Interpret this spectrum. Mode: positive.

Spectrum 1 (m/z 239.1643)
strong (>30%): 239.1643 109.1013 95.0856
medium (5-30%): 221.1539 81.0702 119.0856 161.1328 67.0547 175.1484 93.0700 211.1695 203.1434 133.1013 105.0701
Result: Ion formula C14H23O3+; adduct and structure open. (p = 1.00). tR 3.5 min.
Fragment ions: 67.0547 C5H7+; 81.0702 C6H9+; 93.0700 C7H9+; 95.0856 C7H11+; 105.0701 C8H9+; 109.1013 C8H13+; 119.0856 C9H11+; 133.1013 C10H13+; 161.1328 C12H17+ (loss of C2H6O3); 175.1484 C13H19+ (loss of CH2O2 + H2O); 203.1434 C14H19O+ (loss of 2 H2O); 211.1695 C13H23O2+ (loss of CO); 221.1539 C14H21O2+ (loss of H2O); 239.1643 precursor

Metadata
Sample origin: Homo sapiens
Instrument: Q Exactive
This injection: clinical group: healthy; extract: methanol; material: urine; method: C18 positive ESI, Q Exactive
Data set: Amerindians UrbanizationGradient
